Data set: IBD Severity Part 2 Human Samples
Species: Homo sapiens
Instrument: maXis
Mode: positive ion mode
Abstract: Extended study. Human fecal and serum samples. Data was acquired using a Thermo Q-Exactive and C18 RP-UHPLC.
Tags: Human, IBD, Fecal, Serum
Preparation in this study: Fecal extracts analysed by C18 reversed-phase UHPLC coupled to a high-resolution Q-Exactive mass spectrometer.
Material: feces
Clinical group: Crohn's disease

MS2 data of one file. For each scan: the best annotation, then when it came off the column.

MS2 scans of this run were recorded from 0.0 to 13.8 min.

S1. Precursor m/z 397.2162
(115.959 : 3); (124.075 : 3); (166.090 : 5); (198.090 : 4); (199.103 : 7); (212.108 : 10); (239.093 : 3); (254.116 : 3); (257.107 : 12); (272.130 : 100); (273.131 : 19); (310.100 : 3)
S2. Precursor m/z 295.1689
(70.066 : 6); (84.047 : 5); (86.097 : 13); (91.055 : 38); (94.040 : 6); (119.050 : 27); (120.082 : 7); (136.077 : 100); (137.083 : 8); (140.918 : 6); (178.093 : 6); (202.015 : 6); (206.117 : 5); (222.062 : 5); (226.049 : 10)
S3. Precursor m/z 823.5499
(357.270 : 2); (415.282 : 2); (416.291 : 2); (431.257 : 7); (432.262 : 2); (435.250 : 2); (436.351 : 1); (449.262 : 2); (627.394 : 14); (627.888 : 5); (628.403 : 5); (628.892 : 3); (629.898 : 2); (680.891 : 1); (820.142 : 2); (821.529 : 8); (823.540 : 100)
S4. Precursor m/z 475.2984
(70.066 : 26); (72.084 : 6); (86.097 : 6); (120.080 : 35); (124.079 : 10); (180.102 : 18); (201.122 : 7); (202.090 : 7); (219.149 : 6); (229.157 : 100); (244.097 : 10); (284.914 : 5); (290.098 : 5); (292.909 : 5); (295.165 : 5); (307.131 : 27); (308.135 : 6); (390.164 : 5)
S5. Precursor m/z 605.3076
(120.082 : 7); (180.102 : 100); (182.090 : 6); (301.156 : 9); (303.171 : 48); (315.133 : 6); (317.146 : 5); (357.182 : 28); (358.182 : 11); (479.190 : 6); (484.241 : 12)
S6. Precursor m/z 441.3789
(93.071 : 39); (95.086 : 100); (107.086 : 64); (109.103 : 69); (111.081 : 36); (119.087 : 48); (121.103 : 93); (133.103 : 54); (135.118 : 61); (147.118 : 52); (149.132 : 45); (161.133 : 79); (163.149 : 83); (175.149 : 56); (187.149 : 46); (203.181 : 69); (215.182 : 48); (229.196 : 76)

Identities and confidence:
S1 (397.2162): Composition C23H29N2O4+; not identified further. Retention time: 4.8 min.
Annotated peaks: 272.130 C16H18NO3+
S2 (295.1689): H-Tyr-Leu-OH, CC(C)CC(NC(=O)C(N)Cc1ccc(O)cc1)C(=O)O or a close isomer (C15H22N2O4, [M+H]+). Class: Carboxylic acids and derivatives. Retention time: 3.0 min.
Candidates for C15H22N2O4 [M+H]+, with the chance of each: H-Tyr-Leu-OH, CC(C)CC(NC(=O)C(N)Cc1ccc(O)cc1)C(=O)O: 0.39; H-Tyr-Ile-OH, CCC(C)C(NC(=O)C(N)Cc1ccc(O)cc1)C(=O)O: 0.09; not listed: 0.52
Annotated peaks: 70.066 C4H8N+; 86.097 C5H12N+; 91.055 C7H7+; 119.050 C8H7O+; 136.077 C8H10NO+; 206.117 C12H16NO2+
S3 (823.5499): Composition C48H80KO8+; not identified further. Another ion of the same compound would help confirm this. Retention time: 6.3 min.
Annotated peaks: 627.394 C36H60KO6+; 823.540 precursor
S4 (475.2984): C25H39N4O5+; most likely C25H38N4O5 as [M+H]+. No structure assigned. Retention time: 4.0 min.
Candidates for C25H38N4O5 [M+H]+, with the chance of each: CCC(C)C(NC(=O)C1CCCN1C(=O)C(Cc1ccccc1)NC(=O)C(N)C(C)C)C(=O)O (in silico): 0.08; CC(C)CC(NC(=O)C1CCCN1C(=O)C(Cc1ccccc1)NC(=O)C(N)C(C)C)C(=O)O (in silico): 0.07; not listed: 0.85
Annotated peaks: 70.066 C4H8N+; 86.097 C5H12N+; 120.080 C8H10N+; 180.102 C10H14NO2+; 201.122 C9H17N2O3+; 219.149 C13H19N2O+; 229.157 C16H21O+; 244.097 C14H14NO3+; 290.098 C15H16NO5+; 307.131 C15H19N2O5+
S5 (605.3076): C33H41N4O7+; most likely C33H40N4O7 as [M+H]+. No structure assigned. Class: Tetrapyrroles and derivatives. Retention time: 4.7 min.
Annotated peaks: 120.082 C8H10N+; 180.102 C10H14NO2+; 182.090 C8H12N3O2+
S6 (441.3789): Composition C30H49O2+; not identified further. Class: Prenol lipids. Retention time: 7.7 min.
Annotated peaks: 93.071 C7H9+; 95.086 C7H11+; 107.086 C8H11+; 111.081 C7H11O+; 119.087 C9H11+; 135.118 C10H15+; 147.118 C11H15+; 149.132 C11H17+; 161.133 C12H17+; 187.149 C14H19+; 203.181 C15H23+; 229.196 C17H25+
